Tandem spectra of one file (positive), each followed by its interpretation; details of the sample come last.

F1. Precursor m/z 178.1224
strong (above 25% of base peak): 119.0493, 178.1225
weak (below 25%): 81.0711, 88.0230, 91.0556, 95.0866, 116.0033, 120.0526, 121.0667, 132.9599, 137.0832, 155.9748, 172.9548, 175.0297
Composition C11H16NO+; not identified further. Confidence 1.00. tR 5.9 min.
Peaks: m/z 178.1225 C11H16NO+ (precursor); m/z 119.0493 C8H7O+ loss of C3H9N

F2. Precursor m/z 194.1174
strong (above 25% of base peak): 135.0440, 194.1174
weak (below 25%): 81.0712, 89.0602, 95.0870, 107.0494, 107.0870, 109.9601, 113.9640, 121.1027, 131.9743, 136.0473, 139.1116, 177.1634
Composition C11H16NO2+; not identified further. Confidence 1.00. tR 5.9 min.
Peaks: m/z 194.1174 C11H16NO2+ (precursor); m/z 139.1116 C9H15O+ loss of C2HNO; m/z 135.0440 C8H7O2+ loss of C3H9N; m/z 107.0494 C7H7O+ loss of C4H9NO
Candidates for C11H16NO2 [M]+, with the chance of each: (4-carboxyphenyl)methyl-trimethylazanium, C[N+](C)(C)Cc1ccc(C(=O)O)cc1 9%; C[N+](C)(C)CC(=O)c1ccc(O)cc1 (in silico) 5%; none of these 86%

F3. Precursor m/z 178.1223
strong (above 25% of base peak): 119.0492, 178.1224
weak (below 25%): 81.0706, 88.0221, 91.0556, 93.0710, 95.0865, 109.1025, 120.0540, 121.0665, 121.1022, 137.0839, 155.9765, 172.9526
Composition C11H16NO+; not identified further. Confidence 1.00. tR 6.0 min.
Peaks: m/z 178.1224 C11H16NO+ (precursor); m/z 119.0492 C8H7O+ loss of C3H9N; m/z 91.0556 C7H7+ loss of C4H9NO

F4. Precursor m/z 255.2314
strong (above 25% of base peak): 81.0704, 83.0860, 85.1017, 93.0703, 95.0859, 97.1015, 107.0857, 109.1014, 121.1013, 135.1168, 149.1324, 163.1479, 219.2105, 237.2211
Composition C16H31O2+; not identified further. Class: Fatty Acyls. Confidence 1.00. tR 6.1 min.
Peaks: m/z 237.2211 C16H29O+ loss of H2O; m/z 135.1168 C10H15+; m/z 121.1013 C9H13+; m/z 109.1014 C8H13+; m/z 107.0857 C8H11+; m/z 97.1015 C7H13+; m/z 95.0859 C7H11+; m/z 93.0703 C7H9+; m/z 85.1017 C6H13+; m/z 83.0860 C6H11+; m/z 81.0704 C6H9+

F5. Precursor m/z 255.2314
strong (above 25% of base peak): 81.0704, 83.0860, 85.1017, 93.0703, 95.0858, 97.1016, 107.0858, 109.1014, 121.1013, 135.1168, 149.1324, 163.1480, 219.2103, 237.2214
Composition C16H31O2+; not identified further. Class: Fatty Acyls. Confidence 1.00. tR 6.0 min.
Peaks: m/z 237.2214 C16H29O+ loss of H2O; m/z 135.1168 C10H15+; m/z 121.1013 C9H13+; m/z 109.1014 C8H13+; m/z 107.0858 C8H11+; m/z 97.1016 C7H13+; m/z 95.0858 C7H11+; m/z 93.0703 C7H9+; m/z 85.1017 C6H13+; m/z 83.0860 C6H11+; m/z 81.0704 C6H9+

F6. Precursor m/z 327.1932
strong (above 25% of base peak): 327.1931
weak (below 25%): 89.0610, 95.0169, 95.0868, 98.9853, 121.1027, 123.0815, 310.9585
Composition C19H28NaO3+; not identified further. This ion alone may not settle the call. Confidence 0.93. tR 5.9 min.
Peaks: m/z 327.1931 C19H28NaO3+ (precursor); m/z 123.0815 C8H11O+; m/z 121.1027 C9H13+; m/z 95.0868 C7H11+

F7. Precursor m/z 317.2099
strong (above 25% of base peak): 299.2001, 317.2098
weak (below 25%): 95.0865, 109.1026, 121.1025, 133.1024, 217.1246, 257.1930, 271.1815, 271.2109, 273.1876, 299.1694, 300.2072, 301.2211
Composition C18H30NaO3+; not identified further. This ion alone may not settle the call. Confidence 0.95. tR 5.8 min.
Peaks: m/z 317.2098 C18H30NaO3+ (precursor); m/z 300.2072 C18H29NaO2+•; m/z 299.2001 C18H28NaO2+ loss of H2O; m/z 133.1024 C10H13+; m/z 121.1025 C9H13+; m/z 109.1026 C8H13+; m/z 95.0865 C7H11+

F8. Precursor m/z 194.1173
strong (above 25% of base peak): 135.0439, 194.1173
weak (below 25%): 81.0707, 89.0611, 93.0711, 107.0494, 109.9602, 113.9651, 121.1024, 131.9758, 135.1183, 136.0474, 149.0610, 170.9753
Composition C11H16NO2+; not identified further. Confidence 0.99. tR 6.0 min.
Peaks: m/z 194.1173 C11H16NO2+ (precursor); m/z 135.0439 C8H7O2+ loss of C3H9N; m/z 107.0494 C7H7O+ loss of C4H9NO

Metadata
Sample origin: Homo sapiens
Mass spectrometer: Q Exactive
Study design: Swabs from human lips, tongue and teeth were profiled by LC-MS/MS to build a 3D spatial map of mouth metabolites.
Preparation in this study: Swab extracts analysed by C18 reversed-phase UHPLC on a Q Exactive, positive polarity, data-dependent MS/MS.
Material: mouth swab
Method: C18 RP-UHPLC, Q Exactive, positive mode
Title: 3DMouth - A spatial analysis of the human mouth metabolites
Tags: Human, Swab, Mouth, Teeth
Accession: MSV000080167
